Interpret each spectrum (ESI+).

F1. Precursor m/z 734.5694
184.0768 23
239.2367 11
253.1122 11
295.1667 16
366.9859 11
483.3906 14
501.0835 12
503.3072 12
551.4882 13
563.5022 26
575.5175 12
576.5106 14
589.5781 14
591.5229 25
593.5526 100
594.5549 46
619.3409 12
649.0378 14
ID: Main product ions: 593.5526 C38H73O4+, 576.5106 C33H71NO4P+, 563.5022 C36H67O4+, 295.1667 C13H28O5P+. Composition C40H81NO8P+; not identified further. Class: Glycerophospholipids. Observed at 8.1 min.

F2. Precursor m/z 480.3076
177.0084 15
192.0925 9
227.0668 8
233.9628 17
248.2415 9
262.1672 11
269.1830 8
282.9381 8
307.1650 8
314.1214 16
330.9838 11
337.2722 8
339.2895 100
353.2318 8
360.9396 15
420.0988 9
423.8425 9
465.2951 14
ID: Fragment formulas: 339.2895 C21H39O3+, 337.2722 C21H37O3+, 227.0668 C7H16O6P+. [M+H]+ of LPE 18:1, C23H46NO7P (rule-based lipid annotation). Observed at 6.6 min.

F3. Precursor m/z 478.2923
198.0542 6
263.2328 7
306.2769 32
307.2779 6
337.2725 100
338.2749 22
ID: Fragments: 337.2725 C21H37O3+, 198.0542 C12H8NO2+. lysophosphatidylethanolamine; LPE 18:2; C23H44NO7P; [M+H]+. The chain is known only by its carbons and double bonds. Observed at 6.3 min.

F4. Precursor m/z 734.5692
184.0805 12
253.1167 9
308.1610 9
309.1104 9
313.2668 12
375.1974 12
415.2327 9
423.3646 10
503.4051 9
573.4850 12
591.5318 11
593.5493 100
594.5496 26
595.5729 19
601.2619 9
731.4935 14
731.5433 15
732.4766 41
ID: Fragments: 593.5493 C38H73O4+, 591.5318 C38H71O4+, 573.4850 C37H65O4+, 308.1610 C13H27NO5P+. Lipid: PE 35:0 (C40H80NO8P, [M+H]+). Observed at 8.6 min.

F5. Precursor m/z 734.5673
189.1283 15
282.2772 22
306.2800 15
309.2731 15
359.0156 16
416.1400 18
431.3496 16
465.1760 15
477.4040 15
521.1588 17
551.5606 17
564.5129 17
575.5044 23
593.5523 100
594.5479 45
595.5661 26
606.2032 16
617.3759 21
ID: Fragments: 595.5661 C38H75O4+, 594.5479 C37H72NO4+, 593.5523 C38H73O4+, 575.5044 C37H67O4+, 477.4040 C27H58O4P+, 306.2800 C20H36NO+. [M+H]+ of PE 35:0, C40H80NO8P (rule-based lipid annotation). Observed at 8.1 min.

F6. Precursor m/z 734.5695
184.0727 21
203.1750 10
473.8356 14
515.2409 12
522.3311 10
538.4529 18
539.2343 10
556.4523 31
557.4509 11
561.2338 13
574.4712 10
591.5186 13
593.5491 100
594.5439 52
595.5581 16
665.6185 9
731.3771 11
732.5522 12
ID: Fragments: 594.5439 C37H72NO4+, 593.5491 C38H73O4+, 184.0727 C5H15NO4P+. Composition C40H81NO8P+; not identified further. Class: Glycerophospholipids. Observed at 8.3 min.

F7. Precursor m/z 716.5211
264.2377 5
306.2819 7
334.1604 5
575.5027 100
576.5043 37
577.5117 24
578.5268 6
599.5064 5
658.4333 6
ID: Fragments are those of a phosphatidylethanolamine. Mass fits PE 34:2, C39H74NO8P, as [M+H]+. Observed at 8.7 min.

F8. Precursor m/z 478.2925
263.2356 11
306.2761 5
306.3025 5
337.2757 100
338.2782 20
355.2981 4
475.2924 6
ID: Level 3: LPE 18:2 | C23H44NO7P | [M+H]+. Double-bond position and branching are not determined. Observed at 6.2 min.

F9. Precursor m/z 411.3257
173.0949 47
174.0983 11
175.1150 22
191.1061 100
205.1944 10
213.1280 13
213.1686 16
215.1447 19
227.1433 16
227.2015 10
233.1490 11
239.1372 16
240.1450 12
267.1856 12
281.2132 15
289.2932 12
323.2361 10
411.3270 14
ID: Composition C28H43O2+; not identified further. Observed at 8.5 min.
Ranked candidates: Ergosterol peroxide, CC(C)C(C)C=CC(C)C1CCC2C1(C)CCC1C23C=CC2(CC(O)CCC12C)OO3 as [M+H-H2O]+, p=0.30 | beta-Tocotrienol, CC(C)=CCCC(C)=CCCC(C)=CCCC1(C)CCc2c(C)c(O)cc(C)c2O1 as [M+H]+, p=0.04 | cyathisterone, CC(C)C(C)C=CC(C)C1CCC2C3=CC(=O)C4CC(=O)CCC4(C)C3CCC21C as [M+H]+, p=0.04 | something else, p=0.62

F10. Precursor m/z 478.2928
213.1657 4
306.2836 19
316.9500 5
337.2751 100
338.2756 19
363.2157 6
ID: LPE 18:2, C23H44NO7P, [M+H]+; lysophosphatidylethanolamine by its class-specific fragments. Observed at 6.2 min.

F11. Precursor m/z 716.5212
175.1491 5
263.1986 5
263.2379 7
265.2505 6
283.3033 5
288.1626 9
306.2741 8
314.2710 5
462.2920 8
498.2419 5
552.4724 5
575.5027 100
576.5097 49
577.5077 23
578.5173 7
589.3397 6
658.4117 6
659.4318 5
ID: Peaks explained: 576.5097 C33H71NO4P+, 575.5027 C37H67O4+, 552.4724 C30H67NO5P+, 263.2379 C18H31O+. [M+H]+ of PE 34:2, C39H74NO8P (rule-based lipid annotation). Sum composition; the individual chains are not resolved. Observed at 8.7 min.

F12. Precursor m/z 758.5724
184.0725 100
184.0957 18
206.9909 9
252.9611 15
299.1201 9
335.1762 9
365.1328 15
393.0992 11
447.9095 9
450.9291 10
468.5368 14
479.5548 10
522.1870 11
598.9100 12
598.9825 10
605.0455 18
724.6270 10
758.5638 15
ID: Peaks explained: 479.5548 C34H71+, 335.1762 C19H28O3P+, 184.0957 C9H14NO3+, 184.0725 C5H15NO4P+. Lipid: PC 34:2 (C42H80NO8P, [M+H]+). Only the total of carbons and double bonds is known. Observed at 6.9 min.

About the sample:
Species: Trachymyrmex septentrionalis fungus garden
Mass spectrometer: maXis
Run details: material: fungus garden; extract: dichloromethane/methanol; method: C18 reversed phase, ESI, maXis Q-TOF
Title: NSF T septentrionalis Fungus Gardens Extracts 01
